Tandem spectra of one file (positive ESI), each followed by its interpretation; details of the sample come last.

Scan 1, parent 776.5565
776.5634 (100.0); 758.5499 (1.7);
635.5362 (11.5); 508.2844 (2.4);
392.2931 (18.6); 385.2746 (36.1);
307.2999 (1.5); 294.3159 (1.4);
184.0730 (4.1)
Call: Ion formula C45H79NO7P+; adduct and structure open. Likely class: Glycerophospholipids. Estimated probability 1.00. Eluted at 434 s.
Peaks: 776.5634 C45H79NO7P+ precursor | 758.5499 C45H77NO6P+ loss of H2O | 508.2844 C27H43NO6P+ | 307.2999 C21H39O+ | 184.0730 C5H15NO4P+

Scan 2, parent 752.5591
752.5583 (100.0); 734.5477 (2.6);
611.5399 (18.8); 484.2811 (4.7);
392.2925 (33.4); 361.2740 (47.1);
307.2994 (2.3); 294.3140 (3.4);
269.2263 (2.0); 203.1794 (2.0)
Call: Lipid PE O-38:5 (C43H78NO7P, [M+H]+); chains and positions are not fixed. Estimated probability 0.99. Eluted at 437 s.
Peaks: 752.5583 C43H79NO7P+ precursor | 734.5477 C43H77NO6P+ loss of H2O | 611.5399 C41H71O3+ loss of C2H8NO4P | 484.2811 C25H43NO6P+ | 392.2925 C20H43NO4P+ | 361.2740 C23H37O3+ | 307.2994 C21H39O+ | 269.2263 C20H29+ | 203.1794 C15H23+

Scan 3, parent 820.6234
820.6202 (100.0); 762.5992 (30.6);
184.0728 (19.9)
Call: Level 3: PC O-40:6 | C48H86NO7P | [M+H]+. Eluted at 439 s.
Peaks: 820.6202 C48H87NO7P+ precursor | 184.0728 C5H15NO4P+

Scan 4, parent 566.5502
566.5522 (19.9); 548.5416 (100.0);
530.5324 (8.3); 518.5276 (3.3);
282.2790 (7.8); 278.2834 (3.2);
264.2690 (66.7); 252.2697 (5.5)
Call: [M+H]+ of Cer 18:1;O2/18:0, C36H71NO3 (rule-based lipid annotation). Eluted at 445 s.
Peaks: 566.5522 C36H72NO3+ precursor | 548.5416 C36H70NO2+ loss of H2O | 530.5324 C36H68NO+ loss of 2 H2O | 282.2790 C18H36NO+ | 264.2690 C18H34N+ | 252.2697 C17H34N+

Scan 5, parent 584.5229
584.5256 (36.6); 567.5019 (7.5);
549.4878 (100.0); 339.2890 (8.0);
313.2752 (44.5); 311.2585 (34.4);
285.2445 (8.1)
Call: DG 16:0_16:1, C35H66O5, [M+NH4]+; diacylglycerol by its class-specific fragments. Eluted at 447 s.
Peaks: 584.5256 C35H70NO5+ precursor | 567.5019 C35H67O5+ loss of NH3 | 549.4878 C35H65O4+ loss of H2O + NH3 | 339.2890 C21H39O3+ | 313.2752 C19H37O3+ | 311.2585 C19H35O3+ | 285.2445 C17H33O3+

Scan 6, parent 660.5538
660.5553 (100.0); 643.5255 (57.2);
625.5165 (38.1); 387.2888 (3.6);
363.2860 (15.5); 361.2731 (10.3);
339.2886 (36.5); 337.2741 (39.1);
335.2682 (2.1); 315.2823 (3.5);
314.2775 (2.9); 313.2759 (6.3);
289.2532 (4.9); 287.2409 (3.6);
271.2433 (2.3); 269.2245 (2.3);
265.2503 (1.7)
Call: DG 38:5, C41H70O5, [M+NH4]+; diacylglycerol by its class-specific fragments. Sum composition; the individual chains are not resolved. Eluted at 448 s.
Peaks: 660.5553 C41H74NO5+ precursor | 625.5165 C41H69O4+ loss of H2O + NH3 | 387.2888 C25H39O3+ | 361.2731 C23H37O3+ | 339.2886 C21H39O3+ | 337.2741 C21H37O3+ | 313.2759 C19H37O3+ | 289.2532 C20H33O+

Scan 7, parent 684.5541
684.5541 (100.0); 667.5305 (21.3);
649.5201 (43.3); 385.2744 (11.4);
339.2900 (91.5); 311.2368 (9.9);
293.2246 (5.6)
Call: [M+NH4]+ of DG 18:1_22:6, C43H70O5 (rule-based lipid annotation). Eluted at 452 s.
Peaks: 684.5541 C43H74NO5+ precursor | 667.5305 C43H71O5+ loss of NH3 | 649.5201 C43H69O4+ loss of H2O + NH3 | 385.2744 C25H37O3+ | 339.2900 C21H39O3+ | 311.2368 C22H31O+

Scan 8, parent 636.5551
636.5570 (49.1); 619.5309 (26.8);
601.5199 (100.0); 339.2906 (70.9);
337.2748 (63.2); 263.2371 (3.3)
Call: [M+NH4]+ of DG 18:1_18:2, C39H70O5 (rule-based lipid annotation). Eluted at 458 s.
Peaks: 636.5570 C39H74NO5+ precursor | 619.5309 C39H71O5+ loss of NH3 | 601.5199 C39H69O4+ loss of H2O + NH3 | 339.2906 C21H39O3+ | 337.2748 C21H37O3+

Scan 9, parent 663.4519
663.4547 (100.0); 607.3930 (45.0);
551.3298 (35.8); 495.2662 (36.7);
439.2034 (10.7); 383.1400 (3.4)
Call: [M+H]+ of Tris(2,4-di-tert-butylphenyl)phosphate (C42H63O4P); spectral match. CC(C)(C)c1ccc(OP(=O)(Oc2ccc(C(C)(C)C)cc2C(C)(C)C)Oc2ccc(C(C)(C)C)cc2C(C)(C)C)c(C(C)(C)C)c1. Eluted at 458 s.
Peaks: 663.4547 C42H64O4P+ precursor | 607.3930 C38H56O4P+ loss of C4H8 | 551.3298 C34H48O4P+ loss of C8H16 | 495.2662 C30H40O4P+ loss of C12H24 | 439.2034 C26H32O4P+ | 383.1400 C22H24O4P+

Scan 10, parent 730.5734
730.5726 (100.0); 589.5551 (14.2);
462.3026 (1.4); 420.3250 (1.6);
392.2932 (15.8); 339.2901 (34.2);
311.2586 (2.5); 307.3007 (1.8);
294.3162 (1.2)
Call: Likely formula C41H80NO7P ([M+H]+, ion C41H81NO7P+). Likely class: Glycerophospholipids. Estimated probability 1.00. Eluted at 466 s.
Peaks: 730.5726 C41H81NO7P+ precursor | 589.5551 C39H73O3+ loss of C2H8NO4P | 420.3250 C22H47NO4P+ | 339.2901 C21H39O3+ | 311.2586 C19H35O3+ | 307.3007 C21H39O+

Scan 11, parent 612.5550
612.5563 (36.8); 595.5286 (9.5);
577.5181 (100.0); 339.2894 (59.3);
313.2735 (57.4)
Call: Level 3: DG 16:0_18:1 | C37H70O5 | [M+NH4]+. Eluted at 468 s.
Peaks: 612.5563 C37H74NO5+ precursor | 595.5286 C37H71O5+ loss of NH3 | 577.5181 C37H69O4+ loss of H2O + NH3 | 339.2894 C21H39O3+ | 313.2735 C19H37O3+

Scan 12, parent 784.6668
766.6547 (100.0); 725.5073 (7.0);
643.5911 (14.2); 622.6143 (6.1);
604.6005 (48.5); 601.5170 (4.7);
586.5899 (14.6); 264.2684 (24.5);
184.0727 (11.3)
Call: Likely formula C46H89NO8 ([M+H]+, ion C46H90NO8+). Likely class: Sphingolipids. Estimated probability 1.00. Eluted at 469 s.
Peaks: 766.6547 C46H88NO7+ loss of H2O | 643.5911 C39H79O6+ loss of C7H11NO2 | 622.6143 C40H80NO3+ loss of C6H10O5 | 604.6005 C40H78NO2+ loss of C6H12O6 | 586.5899 C40H76NO+ loss of C6H14O7 | 264.2684 C18H34N+ | 184.0727 C9H12O4+•

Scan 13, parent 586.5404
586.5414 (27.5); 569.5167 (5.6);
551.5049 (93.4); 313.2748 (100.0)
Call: [M+NH4]+ of DG 16:0_16:0, C35H68O5 (rule-based lipid annotation). Eluted at 471 s.
Peaks: 586.5414 C35H72NO5+ precursor | 569.5167 C35H69O5+ loss of NH3 | 551.5049 C35H67O4+ loss of H2O + NH3 | 313.2748 C19H37O3+

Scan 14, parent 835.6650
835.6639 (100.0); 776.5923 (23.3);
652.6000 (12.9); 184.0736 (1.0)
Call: Lipid SM 42:2;O2 (C47H93N2O6P, [M+Na]+); chains and positions are not fixed. Estimated probability 0.95. Eluted at 472 s.
Peaks: 835.6639 C47H93N2NaO6P+ precursor | 776.5923 C44H84NNaO6P+ loss of C3H9N

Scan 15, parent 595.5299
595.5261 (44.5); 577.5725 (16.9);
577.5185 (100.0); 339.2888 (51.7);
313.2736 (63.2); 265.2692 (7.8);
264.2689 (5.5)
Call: Ion formula probably C37H71O5+. Eluted at 476 s.
Peaks: 595.5261 C37H71O5+ precursor | 577.5185 C37H69O4+ loss of H2O | 339.2888 C21H39O3+ | 313.2736 C19H37O3+

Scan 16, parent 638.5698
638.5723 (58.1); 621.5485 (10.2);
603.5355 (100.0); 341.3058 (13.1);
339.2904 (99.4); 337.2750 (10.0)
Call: Level 3: DG 18:1_18:1 | C39H72O5 | [M+NH4]+. Eluted at 478 s.
Peaks: 638.5723 C39H76NO5+ precursor | 621.5485 C39H73O5+ loss of NH3 | 603.5355 C39H71O4+ loss of H2O + NH3 | 341.3058 C21H41O3+ | 339.2904 C21H39O3+ | 337.2750 C21H37O3+

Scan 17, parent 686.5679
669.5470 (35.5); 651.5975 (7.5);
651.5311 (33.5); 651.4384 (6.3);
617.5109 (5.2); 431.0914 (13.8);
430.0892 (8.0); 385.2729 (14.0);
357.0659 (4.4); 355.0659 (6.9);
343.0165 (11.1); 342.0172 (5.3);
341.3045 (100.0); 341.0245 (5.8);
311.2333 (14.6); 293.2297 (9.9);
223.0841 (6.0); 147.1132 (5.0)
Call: DG 18:0_22:6, C43H72O5, [M+NH4]+; diacylglycerol by its class-specific fragments. Eluted at 479 s.
Peaks: 669.5470 C43H73O5+ loss of NH3 | 617.5109 C39H69O5+ loss of C4H7N | 385.2729 C25H37O3+ | 341.3045 C21H41O3+

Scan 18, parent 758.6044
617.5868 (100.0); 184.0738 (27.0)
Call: Ion formula C43H85NO7P+; adduct and structure open. Estimated probability 0.98. Eluted at 479 s.
Peaks: 617.5868 C41H77O3+ loss of C2H8NO4P | 184.0738 C5H15NO4P+

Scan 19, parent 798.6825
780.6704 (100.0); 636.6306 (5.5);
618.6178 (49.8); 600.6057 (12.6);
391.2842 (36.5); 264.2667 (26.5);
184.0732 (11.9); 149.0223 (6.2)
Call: Likely formula C47H91NO8 ([M+H]+, ion C47H92NO8+). Likely class: Sphingolipids. Estimated probability 0.97. Eluted at 487 s.
Peaks: 780.6704 C47H90NO7+ loss of H2O | 636.6306 C41H82NO3+ loss of C6H10O5 | 618.6178 C41H80NO2+ loss of C6H12O6 | 600.6057 C41H78NO+ loss of C6H14O7 | 391.2842 C24H39O4+ | 184.0732 C9H12O4+•

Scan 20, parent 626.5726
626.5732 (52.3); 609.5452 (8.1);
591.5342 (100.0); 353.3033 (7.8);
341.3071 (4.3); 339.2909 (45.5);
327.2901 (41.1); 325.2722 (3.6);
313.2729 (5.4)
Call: diacylglycerol; DG 17:0_18:1; C38H72O5; [M+NH4]+. Eluted at 492 s.
Peaks: 626.5732 C38H76NO5+ precursor | 609.5452 C38H73O5+ loss of NH3 | 591.5342 C38H71O4+ loss of H2O + NH3 | 353.3033 C22H41O3+ | 341.3071 C21H41O3+ | 339.2909 C21H39O3+ | 327.2901 C20H39O3+ | 313.2729 C19H37O3+

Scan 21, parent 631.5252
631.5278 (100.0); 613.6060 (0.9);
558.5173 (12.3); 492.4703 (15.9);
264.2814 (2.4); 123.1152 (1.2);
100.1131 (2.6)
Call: Ion formula probably C38H72NaO5+. Eluted at 494 s.

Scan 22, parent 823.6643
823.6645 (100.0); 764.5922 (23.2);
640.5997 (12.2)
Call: Likely formula C46H93N2O6P ([M+Na]+, ion C46H93N2NaO6P+). Likely class: Sphingolipids. Estimated probability 0.99. Eluted at 495 s.
Peaks: 823.6645 C46H93N2NaO6P+ precursor | 764.5922 C43H84NNaO6P+ loss of C3H9N

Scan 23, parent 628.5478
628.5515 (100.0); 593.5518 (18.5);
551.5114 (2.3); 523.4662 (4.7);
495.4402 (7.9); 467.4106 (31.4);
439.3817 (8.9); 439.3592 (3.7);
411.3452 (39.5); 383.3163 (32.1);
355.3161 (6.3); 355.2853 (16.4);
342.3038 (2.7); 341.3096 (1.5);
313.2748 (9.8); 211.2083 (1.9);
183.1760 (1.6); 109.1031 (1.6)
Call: [M+NH4]+ of TG 34:0, C37H70O6 (rule-based lipid annotation). Eluted at 497 s.
Peaks: 628.5515 C37H74NO6+ precursor | 495.4402 C31H59O4+ loss of C6H15NO2 | 467.4106 C29H55O4+ loss of C8H19NO2 | 439.3817 C27H51O4+ loss of C10H23NO2 | 411.3452 C25H47O4+ | 383.3163 C23H43O4+ | 355.2853 C21H39O4+ | 313.2748 C19H37O3+

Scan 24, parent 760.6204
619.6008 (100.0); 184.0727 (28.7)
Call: Ion formula C43H87NO7P+; adduct and structure open. Likely class: Glycerophospholipids. Estimated probability 0.94. Eluted at 502 s.
Peaks: 619.6008 C41H79O3+ loss of C2H8NO4P | 184.0727 C5H15NO4P+

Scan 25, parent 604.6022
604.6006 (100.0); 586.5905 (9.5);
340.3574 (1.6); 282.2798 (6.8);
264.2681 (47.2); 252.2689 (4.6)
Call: Ion formula C40H78NO2+; adduct and structure open. Likely class: Sphingolipids. Estimated probability 1.00. Eluted at 504 s.
Peaks: 604.6006 C40H78NO2+ precursor | 586.5905 C40H76NO+ loss of H2O | 282.2798 C18H36NO+ | 264.2681 C18H34N+ | 252.2689 C17H34N+

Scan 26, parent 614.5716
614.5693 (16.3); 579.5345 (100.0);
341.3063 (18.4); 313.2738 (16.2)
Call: Likely formula C37H72O5 ([M+NH4]+, ion C37H76NO5+). Likely class: Glycerolipids. Estimated probability 0.96. Eluted at 504 s.
Peaks: 614.5693 C37H76NO5+ precursor | 579.5345 C37H71O4+ loss of H2O + NH3 | 341.3063 C21H41O3+ | 313.2738 C19H37O3+

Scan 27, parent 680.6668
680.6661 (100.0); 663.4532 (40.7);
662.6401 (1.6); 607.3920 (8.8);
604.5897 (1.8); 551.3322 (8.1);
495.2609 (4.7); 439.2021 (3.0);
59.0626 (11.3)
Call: Unknown. Eluted at 507 s.

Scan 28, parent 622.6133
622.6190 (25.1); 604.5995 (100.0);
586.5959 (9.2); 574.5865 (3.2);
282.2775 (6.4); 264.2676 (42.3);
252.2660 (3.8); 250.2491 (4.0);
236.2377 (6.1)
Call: [M+H]+ of Cer 18:1;O2/22:0, C40H79NO3 (rule-based lipid annotation). Eluted at 509 s.
Peaks: 622.6190 C40H80NO3+ precursor | 586.5959 C40H76NO+ loss of 2 H2O | 264.2676 C18H34N+ | 236.2377 C16H30N+

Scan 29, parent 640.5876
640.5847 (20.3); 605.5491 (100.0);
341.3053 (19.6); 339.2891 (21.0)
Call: Head-group and chain ions give diacylglycerol: DG 18:0_18:1, C39H74O5, [M+NH4]+. Eluted at 509 s.
Peaks: 640.5847 C39H78NO5+ precursor | 605.5491 C39H73O4+ loss of H2O + NH3 | 341.3053 C21H41O3+ | 339.2891 C21H39O3+

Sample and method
Source: Mus musculus
Sample metadata: health: diabetic; material: plasma; enos background: +/+; genotype: db/db
Dataset: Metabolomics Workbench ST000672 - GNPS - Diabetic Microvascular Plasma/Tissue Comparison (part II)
